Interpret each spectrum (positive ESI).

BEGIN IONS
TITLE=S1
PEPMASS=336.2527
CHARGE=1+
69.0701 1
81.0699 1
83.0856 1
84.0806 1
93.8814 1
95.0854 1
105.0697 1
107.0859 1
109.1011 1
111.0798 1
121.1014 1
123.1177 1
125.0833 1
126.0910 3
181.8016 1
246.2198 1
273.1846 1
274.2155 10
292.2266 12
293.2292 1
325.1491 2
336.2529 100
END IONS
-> Ion formula C20H34NO3+; adduct and structure open. Observed at 231 s.
Peaks: 69.0701 C5H9+; 81.0699 C6H9+; 83.0856 C6H11+; 84.0806 C5H10N+; 95.0854 C7H11+; 105.0697 C8H9+; 107.0859 C8H11+; 109.1011 C8H13+; 111.0798 C7H11O+; 121.1014 C9H13+; 123.1177 C9H15+; 126.0910 C7H12NO+; 273.1846 C18H25O2+; 274.2155 C18H28NO+; 292.2266 C18H30NO2+; 336.2529 precursor

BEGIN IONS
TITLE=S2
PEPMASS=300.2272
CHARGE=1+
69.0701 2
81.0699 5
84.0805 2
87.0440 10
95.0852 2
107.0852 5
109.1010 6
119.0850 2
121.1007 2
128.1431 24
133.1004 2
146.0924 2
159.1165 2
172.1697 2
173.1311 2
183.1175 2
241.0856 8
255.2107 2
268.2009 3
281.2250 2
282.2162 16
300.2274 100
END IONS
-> Level 4: C15H29N3O3 | [M+H]+. Observed at 246 s.
Peaks: 69.0701 C5H9+; 81.0699 C6H9+; 84.0805 C5H10N+; 87.0440 C4H7O2+; 95.0852 C7H11+; 107.0852 C8H11+; 109.1010 C8H13+; 119.0850 C9H11+; 121.1007 C9H13+; 128.1431 C8H18N+; 133.1004 C10H13+; 146.0924 C5H12N3O2+; 159.1165 C12H15+; 172.1697 C10H22NO+; 268.2009 C14H26N3O2+; 282.2162 C15H28N3O2+; 300.2274 precursor

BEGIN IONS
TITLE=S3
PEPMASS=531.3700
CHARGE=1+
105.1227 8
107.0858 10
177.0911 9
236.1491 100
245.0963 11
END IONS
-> Unassigned. Observed at 275 s.

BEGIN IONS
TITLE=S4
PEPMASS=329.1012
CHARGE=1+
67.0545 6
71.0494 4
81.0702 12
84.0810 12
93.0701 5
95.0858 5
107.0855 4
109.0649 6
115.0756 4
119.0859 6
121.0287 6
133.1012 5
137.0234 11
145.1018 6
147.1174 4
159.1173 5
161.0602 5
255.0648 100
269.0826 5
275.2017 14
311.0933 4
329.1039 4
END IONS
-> Best formula C18H16O6 as [M+H]+; not identified further. Observed at 214 s.
Peaks: 67.0545 C5H7+; 71.0494 C4H7O+; 81.0702 C6H9+; 93.0701 C7H9+; 95.0858 C7H11+; 107.0855 C8H11+; 109.0649 C7H9O+; 115.0756 C6H11O2+; 119.0859 C9H11+; 121.0287 C7H5O2+; 133.1012 C10H13+; 137.0234 C7H5O3+; 145.1018 C11H13+; 161.0602 C10H9O2+; 255.0648 C15H11O4+; 329.1039 precursor

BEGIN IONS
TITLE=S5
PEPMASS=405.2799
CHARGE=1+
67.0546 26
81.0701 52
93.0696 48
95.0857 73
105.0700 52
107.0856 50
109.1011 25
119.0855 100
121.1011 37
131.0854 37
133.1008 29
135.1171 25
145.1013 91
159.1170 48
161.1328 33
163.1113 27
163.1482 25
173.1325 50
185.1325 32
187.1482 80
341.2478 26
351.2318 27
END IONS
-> Ion formula probably C28H37O2+. Another ion of the same compound would help confirm this. Observed at 291 s.
Peaks: 67.0546 C5H7+; 81.0701 C6H9+; 93.0696 C7H9+; 95.0857 C7H11+; 105.0700 C8H9+; 107.0856 C8H11+; 109.1011 C8H13+; 119.0855 C9H11+; 121.1011 C9H13+; 131.0854 C10H11+; 133.1008 C10H13+; 135.1171 C10H15+; 145.1013 C11H13+; 159.1170 C12H15+; 161.1328 C12H17+; 163.1113 C11H15O+; 163.1482 C12H19+; 173.1325 C13H17+; 185.1325 C14H17+; 187.1482 C14H19+; 341.2478 C23H33O2+; 351.2318 C24H31O2+

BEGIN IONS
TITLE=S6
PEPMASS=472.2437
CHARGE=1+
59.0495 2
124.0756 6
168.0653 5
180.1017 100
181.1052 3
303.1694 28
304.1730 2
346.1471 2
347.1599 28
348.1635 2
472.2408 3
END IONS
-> Ion formula C25H34N3O6+; adduct and structure open. Another ion of the same compound would help confirm this. Observed at 227 s.
Peaks: 124.0756 C7H10NO+; 168.0653 C8H10NO3+; 180.1017 C10H14NO2+; 303.1694 C17H23N2O3+; 347.1599 C18H23N2O5+; 472.2408 precursor

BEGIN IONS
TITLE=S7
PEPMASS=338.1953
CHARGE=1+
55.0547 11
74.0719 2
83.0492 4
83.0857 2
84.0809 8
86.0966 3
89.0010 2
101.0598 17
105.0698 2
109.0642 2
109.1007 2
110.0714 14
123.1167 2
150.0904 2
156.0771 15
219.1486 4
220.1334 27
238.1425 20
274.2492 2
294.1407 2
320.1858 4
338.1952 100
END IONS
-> Ion formula C18H28NO5+; adduct and structure open. Observed at 181 s.
Peaks: 55.0547 C4H7+; 83.0492 C5H7O+; 83.0857 C6H11+; 84.0809 C5H10N+; 86.0966 C5H12N+; 101.0598 C5H9O2+; 105.0698 C8H9+; 109.0642 C7H9O+; 109.1007 C8H13+; 123.1167 C9H15+; 150.0904 C9H12NO+; 220.1334 C13H18NO2+; 238.1425 C13H20NO3+; 320.1858 C18H26NO4+; 338.1952 precursor
Possible structures for C18H27NO5 [M+H]+ (probability): Neosarranicine, CC=C(C)C(=O)OC1CCN2CCC(COC(=O)C(=CC)CO)C12 (0.10); 3,6-tigloyloxy-7-hydroxytropane, CC=C(C)C(=O)OC1CC2C(O)C(OC(=O)C(C)=CC)C(C1)N2C (0.06); something else (0.84)

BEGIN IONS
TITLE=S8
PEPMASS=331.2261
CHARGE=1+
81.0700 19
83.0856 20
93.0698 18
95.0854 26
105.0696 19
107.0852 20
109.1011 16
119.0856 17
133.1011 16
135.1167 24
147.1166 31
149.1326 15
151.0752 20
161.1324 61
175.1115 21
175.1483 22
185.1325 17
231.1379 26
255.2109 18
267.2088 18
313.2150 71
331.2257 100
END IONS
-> Level 3: related to the [M+H-2H2O]+ ion of Muricholic acid, CC(CCC(=O)O)C1CCC2C3C(O)C(O)C4CC(O)CCC4(C)C3CCC12C, with -C3H6 (-42.0470 Da). (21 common, 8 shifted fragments) That gives C21H31O3+. Treat the relationship as a lead only. Observed at 249 s.
Peaks: 81.0700 C6H9+; 83.0856 C6H11+; 93.0698 C7H9+; 95.0854 C7H11+; 105.0696 C8H9+; 107.0852 C8H11+; 109.1011 C8H13+; 119.0856 C9H11+; 133.1011 C10H13+; 135.1167 C10H15+; 147.1166 C11H15+; 149.1326 C11H17+; 151.0752 C9H11O2+; 161.1324 C12H17+; 175.1115 C12H15O+; 175.1483 C13H19+; 185.1325 C14H17+; 255.2109 C19H27+; 313.2150 C21H29O2+; 331.2257 precursor

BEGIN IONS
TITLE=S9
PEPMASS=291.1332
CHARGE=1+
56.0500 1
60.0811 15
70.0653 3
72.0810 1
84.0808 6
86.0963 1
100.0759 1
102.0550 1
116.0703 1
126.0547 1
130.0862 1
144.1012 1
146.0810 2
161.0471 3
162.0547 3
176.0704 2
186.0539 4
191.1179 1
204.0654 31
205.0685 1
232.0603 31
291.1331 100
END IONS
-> Ion formula probably C15H19N2O4+. Observed at 30 s.
Peaks: 60.0811 C3H10N+; 70.0653 C4H8N+; 72.0810 C4H10N+; 84.0808 C5H10N+; 100.0759 C5H10NO+; 102.0550 C4H8NO2+; 130.0862 C6H12NO2+; 146.0810 C6H12NO3+; 161.0471 C9H7NO2+•; 162.0547 C9H8NO2+; 176.0704 C10H10NO2+; 186.0539 C11H8NO2+; 204.0654 C11H10NO3+; 232.0603 C12H10NO4+; 291.1331 precursor
Possible structures (probability): C[N+](C)(C)CC(=O)Oc1ccc2[nH]cc(CC(=O)O)c2c1 as [M]+ (in silico) (0.15); 2-(butanoylamino)-3-(5-hydroxy-1H-indol-3-yl)propanoic acid, CCCC(=O)NC(Cc1c[nH]c2ccc(O)cc12)C(=O)O as [M+H]+ (0.05); something else (0.80)

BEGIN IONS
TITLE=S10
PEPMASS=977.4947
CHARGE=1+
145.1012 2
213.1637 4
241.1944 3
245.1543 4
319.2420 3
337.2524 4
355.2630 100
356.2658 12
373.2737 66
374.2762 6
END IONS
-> Ion formula C48H81O16S2+; adduct and structure open. Class: Steroids and steroid derivatives. Observed at 257 s.
Peaks: 337.2524 C24H33O+; 355.2630 C24H35O2+; 373.2737 C24H37O3+
Possible structures for C24H40O8S [2M+H]+ (probability): Cholic acid 3-sulfate, CC(CCC(=O)O)C1CCC2C3C(O)CC4CC(OS(=O)(=O)O)CCC4(C)C3CC(O)C12C (0.13); something else (0.87)

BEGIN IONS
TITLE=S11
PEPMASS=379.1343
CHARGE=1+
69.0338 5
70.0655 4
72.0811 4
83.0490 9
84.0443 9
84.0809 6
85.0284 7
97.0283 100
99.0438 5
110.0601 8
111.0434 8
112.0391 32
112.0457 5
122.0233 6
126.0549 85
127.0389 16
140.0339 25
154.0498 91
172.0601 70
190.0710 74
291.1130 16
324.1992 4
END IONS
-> Ion formula C14H23N2O10+; adduct and structure open. Observed at 132 s.
Peaks: 69.0338 C4H5O+; 72.0811 C4H10N+; 83.0490 C5H7O+; 84.0443 C4H6NO+; 84.0809 C5H10N+; 85.0284 C4H5O2+; 97.0283 C5H5O2+; 99.0438 C5H7O2+; 110.0601 C6H8NO+; 111.0434 C6H7O2+; 112.0391 C5H6NO2+; 122.0233 C6H4NO2+; 126.0549 C6H8NO2+; 127.0389 C6H7O3+; 140.0339 C6H6NO3+; 154.0498 C7H8NO3+; 172.0601 C7H10NO4+; 190.0710 C7H12NO5+

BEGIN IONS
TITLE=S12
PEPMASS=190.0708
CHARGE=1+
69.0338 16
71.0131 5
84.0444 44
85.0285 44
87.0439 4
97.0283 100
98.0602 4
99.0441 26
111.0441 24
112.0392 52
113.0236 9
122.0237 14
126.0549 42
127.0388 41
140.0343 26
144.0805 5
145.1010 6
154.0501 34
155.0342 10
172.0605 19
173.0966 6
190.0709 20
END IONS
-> Ion formula C7H12NO5+; adduct and structure open. Observed at 130 s.
Peaks: 69.0338 C4H5O+; 71.0131 C3H3O2+; 84.0444 C4H6NO+; 85.0285 C4H5O2+; 87.0439 C4H7O2+; 97.0283 C5H5O2+; 98.0602 C5H8NO+; 99.0441 C5H7O2+; 111.0441 C6H7O2+; 112.0392 C5H6NO2+; 113.0236 C5H5O3+; 122.0237 C6H4NO2+; 126.0549 C6H8NO2+; 127.0388 C6H7O3+; 140.0343 C6H6NO3+; 154.0501 C7H8NO3+; 155.0342 C7H7O4+; 172.0605 C7H10NO4+; 190.0709 precursor

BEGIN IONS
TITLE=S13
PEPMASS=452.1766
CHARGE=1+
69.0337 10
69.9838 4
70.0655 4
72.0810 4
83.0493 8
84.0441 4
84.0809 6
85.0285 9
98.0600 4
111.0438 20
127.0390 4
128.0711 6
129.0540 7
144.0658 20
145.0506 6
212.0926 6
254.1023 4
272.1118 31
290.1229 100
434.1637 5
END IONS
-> Ion formula C18H30NO12+; adduct and structure open. Observed at 151 s.
Peaks: 69.0337 C4H5O+; 70.0655 C4H8N+; 72.0810 C4H10N+; 83.0493 C5H7O+; 84.0441 C4H6NO+; 84.0809 C5H10N+; 85.0285 C4H5O2+; 98.0600 C5H8NO+; 111.0438 C6H7O2+; 127.0390 C6H7O3+; 128.0711 C6H10NO2+; 129.0540 C6H9O3+; 144.0658 C6H10NO3+; 212.0926 C10H14NO4+; 254.1023 C12H16NO5+; 272.1118 C12H18NO6+; 290.1229 C12H20NO7+; 434.1637 C18H28NO11+

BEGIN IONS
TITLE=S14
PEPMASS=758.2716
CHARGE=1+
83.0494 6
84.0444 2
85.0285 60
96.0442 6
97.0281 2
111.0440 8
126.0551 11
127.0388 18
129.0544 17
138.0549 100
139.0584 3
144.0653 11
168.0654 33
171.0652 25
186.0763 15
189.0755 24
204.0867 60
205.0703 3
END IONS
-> Ion formula C30H48NO21+; adduct and structure open. Observed at 143 s.
Peaks: 83.0494 C5H7O+; 85.0285 C4H5O2+; 96.0442 C5H6NO+; 111.0440 C6H7O2+; 126.0551 C6H8NO2+; 127.0388 C6H7O3+; 129.0544 C6H9O3+; 138.0549 C7H8NO2+; 144.0653 C6H10NO3+; 168.0654 C8H10NO3+; 171.0652 C8H11O4+; 186.0763 C8H12NO4+; 189.0755 C8H13O5+; 204.0867 C8H14NO5+

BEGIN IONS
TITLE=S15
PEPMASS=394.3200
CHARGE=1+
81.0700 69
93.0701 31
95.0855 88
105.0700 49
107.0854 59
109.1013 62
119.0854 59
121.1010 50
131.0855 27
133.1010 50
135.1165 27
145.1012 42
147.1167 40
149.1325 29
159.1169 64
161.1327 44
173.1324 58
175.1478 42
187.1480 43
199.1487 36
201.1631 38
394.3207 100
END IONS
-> Level 4: C26H39N3 | [M+H]+. Observed at 284 s.
Peaks: 81.0700 C6H9+; 93.0701 C7H9+; 95.0855 C7H11+; 105.0700 C8H9+; 107.0854 C8H11+; 109.1013 C8H13+; 119.0854 C9H11+; 121.1010 C9H13+; 131.0855 C10H11+; 133.1010 C10H13+; 135.1165 C10H15+; 145.1012 C11H13+; 147.1167 C11H15+; 149.1325 C11H17+; 159.1169 C12H15+; 161.1327 C12H17+; 173.1324 C13H17+; 175.1478 C13H19+; 187.1480 C14H19+; 199.1487 C15H19+; 201.1631 C15H21+; 394.3207 precursor

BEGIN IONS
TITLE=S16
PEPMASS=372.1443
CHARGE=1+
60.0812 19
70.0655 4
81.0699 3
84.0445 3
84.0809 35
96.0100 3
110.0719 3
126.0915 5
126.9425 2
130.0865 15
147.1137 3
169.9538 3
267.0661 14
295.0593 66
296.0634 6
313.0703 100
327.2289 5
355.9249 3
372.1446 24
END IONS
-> C20H22NO6+ fits the precursor and fragments; [M+H]+ of C20H21NO6. Structure not assigned. Observed at 173 s.
Peaks: 60.0812 C3H10N+; 84.0809 C5H10N+; 126.0915 C7H12NO+; 130.0865 C6H12NO2+; 267.0661 C16H11O4+; 295.0593 C17H11O5+; 313.0703 C17H13O6+; 372.1446 precursor

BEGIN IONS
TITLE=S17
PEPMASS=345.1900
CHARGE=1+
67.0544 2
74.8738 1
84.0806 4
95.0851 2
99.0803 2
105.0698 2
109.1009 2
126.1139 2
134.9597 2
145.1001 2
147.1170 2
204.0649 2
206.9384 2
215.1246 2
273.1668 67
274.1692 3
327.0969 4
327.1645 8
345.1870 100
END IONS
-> Ion C15H30NaO7+, likely [M+Na]+ of C15H30O7; structure open. Observed at 209 s.
Peaks: 273.1668 C12H26NaO5+; 345.1870 precursor
Possible structures for C15H30O7 [M+Na]+ (probability): CC(O)COC(C)COC(C)COC(C)COCCC(=O)O (0.22); CC(O)COC(C)COC(C)COC(C)COC(C)C(=O)O (in silico) (0.12); CCCCOCCOCCOCCOCCOCCC(=O)O (0.07); something else (0.59)

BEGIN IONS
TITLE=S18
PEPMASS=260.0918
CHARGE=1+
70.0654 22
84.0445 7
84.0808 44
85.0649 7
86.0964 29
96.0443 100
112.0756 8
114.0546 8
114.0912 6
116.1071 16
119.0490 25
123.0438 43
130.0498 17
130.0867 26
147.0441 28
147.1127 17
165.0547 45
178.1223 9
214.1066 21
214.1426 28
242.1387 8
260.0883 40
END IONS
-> Ion formula probably C14H14NO4+. Observed at 32 s.
Peaks: 70.0654 C4H8N+; 84.0445 C4H6NO+; 85.0649 C5H9O+; 96.0443 C5H6NO+; 112.0756 C6H10NO+; 114.0546 C5H8NO2+; 119.0490 C8H7O+; 123.0438 C7H7O2+; 130.0498 C5H8NO3+; 147.0441 C9H7O2+; 165.0547 C9H9O3+
Possible structures for C14H14NO4 [M]+ (probability): O=C(O)C(Cc1ccc(O)cc1)[n+]1cccc(O)c1 (in silico) (0.12); something else (0.88)

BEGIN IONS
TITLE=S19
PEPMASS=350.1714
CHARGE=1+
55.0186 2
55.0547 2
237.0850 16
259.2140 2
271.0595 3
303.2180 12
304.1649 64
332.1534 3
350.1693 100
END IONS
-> No annotation. Observed at 167 s.

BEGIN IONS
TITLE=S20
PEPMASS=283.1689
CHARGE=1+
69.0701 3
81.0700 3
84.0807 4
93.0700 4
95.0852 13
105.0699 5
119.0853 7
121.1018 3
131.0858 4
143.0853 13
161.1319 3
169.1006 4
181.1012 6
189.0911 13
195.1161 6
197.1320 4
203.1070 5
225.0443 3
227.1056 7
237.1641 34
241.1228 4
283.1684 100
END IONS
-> Level 4: C19H23O2+. Observed at 240 s.
Peaks: 69.0701 C5H9+; 81.0700 C6H9+; 93.0700 C7H9+; 95.0852 C7H11+; 105.0699 C8H9+; 119.0853 C9H11+; 121.1018 C9H13+; 131.0858 C10H11+; 143.0853 C11H11+; 161.1319 C12H17+; 169.1006 C13H13+; 181.1012 C14H13+; 189.0911 C12H13O2+; 195.1161 C15H15+; 197.1320 C15H17+; 203.1070 C13H15O2+; 227.1056 C15H15O2+; 237.1641 C18H21+; 241.1228 C16H17O2+; 283.1684 precursor

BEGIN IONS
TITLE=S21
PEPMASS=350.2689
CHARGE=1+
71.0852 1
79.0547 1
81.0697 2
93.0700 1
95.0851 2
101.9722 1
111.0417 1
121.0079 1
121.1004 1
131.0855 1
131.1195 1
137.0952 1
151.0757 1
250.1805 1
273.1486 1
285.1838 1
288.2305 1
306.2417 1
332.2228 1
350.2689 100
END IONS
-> Ion formula C21H36NO3+; adduct and structure open. Observed at 275 s.
Peaks: 71.0852 C5H11+; 79.0547 C6H7+; 81.0697 C6H9+; 93.0700 C7H9+; 95.0851 C7H11+; 121.1004 C9H13+; 131.0855 C10H11+; 137.0952 C9H13O+; 151.0757 C9H11O2+; 250.1805 C15H24NO2+; 306.2417 C19H32NO2+; 350.2689 precursor

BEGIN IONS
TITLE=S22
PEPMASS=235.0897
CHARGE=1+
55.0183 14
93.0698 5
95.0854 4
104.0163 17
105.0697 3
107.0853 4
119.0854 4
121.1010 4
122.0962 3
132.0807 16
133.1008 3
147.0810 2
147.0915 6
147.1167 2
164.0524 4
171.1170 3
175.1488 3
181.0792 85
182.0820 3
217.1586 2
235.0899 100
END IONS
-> Ion C12H15N2OS+, likely [M+H]+ of C12H14N2OS; structure open. Observed at 252 s.
Peaks: 55.0183 C3H3O+; 93.0698 C7H9+; 95.0854 C7H11+; 104.0163 C3H6NOS+; 107.0853 C8H11+; 119.0854 C9H11+; 121.1010 C9H13+; 132.0807 C9H10N+; 147.0915 C9H11N2+; 164.0524 C9H10NS+; 181.0792 C9H13N2S+; 235.0899 precursor
Possible structures for C12H14N2OS [M+H]+ (probability): 2-(2,6-dimethylphenyl)imino-1,3-thiazinan-4-one, Cc1cccc(C)c1N=C1NC(=O)CCS1 (0.49); 2-(2,4-dimethylphenyl)imino-1,3-thiazinan-4-one, Cc1ccc(N=C2NC(=O)CCS2)c(C)c1 (0.13); something else (0.38)

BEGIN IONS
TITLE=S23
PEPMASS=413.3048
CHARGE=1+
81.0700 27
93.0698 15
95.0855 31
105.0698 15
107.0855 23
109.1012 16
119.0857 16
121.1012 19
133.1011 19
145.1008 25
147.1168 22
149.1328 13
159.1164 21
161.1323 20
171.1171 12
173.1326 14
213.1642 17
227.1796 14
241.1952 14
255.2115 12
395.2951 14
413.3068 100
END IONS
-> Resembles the [M+H]+ spectrum of Dehydroeburicoic acid (C=C(CCC(C(=O)O)C1CCC2(C)C3=CCC4C(C)(CCC(O)C4(C)C)C3=CCC12C)C(C)C, m/z 469.3676); the precursor differs by -C4H8. (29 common, 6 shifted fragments) Formula C27H40O3, [M+H]+. The formula is firmer than the structure. Observed at 273 s.
Peaks: 81.0700 C6H9+; 93.0698 C7H9+; 95.0855 C7H11+; 105.0698 C8H9+; 107.0855 C8H11+; 109.1012 C8H13+; 119.0857 C9H11+; 121.1012 C9H13+; 133.1011 C10H13+; 145.1008 C11H13+; 147.1168 C11H15+; 149.1328 C11H17+; 159.1164 C12H15+; 161.1323 C12H17+; 171.1171 C13H15+; 173.1326 C13H17+; 213.1642 C16H21+; 227.1796 C17H23+; 241.1952 C18H25+; 395.2951 C27H39O2+; 413.3068 precursor

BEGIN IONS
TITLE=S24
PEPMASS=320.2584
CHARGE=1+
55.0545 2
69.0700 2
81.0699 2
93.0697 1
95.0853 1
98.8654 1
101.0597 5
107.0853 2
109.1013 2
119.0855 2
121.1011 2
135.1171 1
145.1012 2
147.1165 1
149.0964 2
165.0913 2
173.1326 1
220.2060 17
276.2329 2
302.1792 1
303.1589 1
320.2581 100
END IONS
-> Ion formula C20H34NO2+; adduct and structure open. Observed at 296 s.
Peaks: 55.0545 C4H7+; 69.0700 C5H9+; 81.0699 C6H9+; 93.0697 C7H9+; 95.0853 C7H11+; 101.0597 C5H9O2+; 107.0853 C8H11+; 109.1013 C8H13+; 119.0855 C9H11+; 121.1011 C9H13+; 135.1171 C10H15+; 145.1012 C11H13+; 147.1165 C11H15+; 149.0964 C10H13O+; 165.0913 C10H13O2+; 173.1326 C13H17+; 220.2060 C15H26N+; 276.2329 C18H30NO+; 320.2581 precursor

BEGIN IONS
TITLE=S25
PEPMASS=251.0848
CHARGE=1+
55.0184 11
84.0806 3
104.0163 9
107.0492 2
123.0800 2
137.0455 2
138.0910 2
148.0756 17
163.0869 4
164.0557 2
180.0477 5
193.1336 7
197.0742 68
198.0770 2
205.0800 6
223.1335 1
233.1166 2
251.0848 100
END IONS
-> Ion C12H15N2O2S+, likely [M+H]+ of C12H14N2O2S; structure open. Observed at 148 s.
Peaks: 55.0184 C3H3O+; 84.0806 C5H10N+; 104.0163 C3H6NOS+; 148.0756 C9H10NO+; 163.0869 C9H11N2O+; 180.0477 C9H10NOS+; 197.0742 C9H13N2OS+; 205.0800 C11H13N2S+; 251.0848 precursor

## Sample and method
Sample origin: Mus musculus
Acquired on: Q Exactive
Sample: sleep: sleep deprivation; time: surgery; extract: methanol-water (1:1); treatment: BBS (control); method: C18 reverse phase, positive mode, Q Exactive; strain: C57BL/6N; latitude and longitude as deposited: 42.06 N, 87.67 W; material: stool
Study: ONR Primary - Stool
Keywords: sleep, GNPS, ONR, Stool, Metabolomics
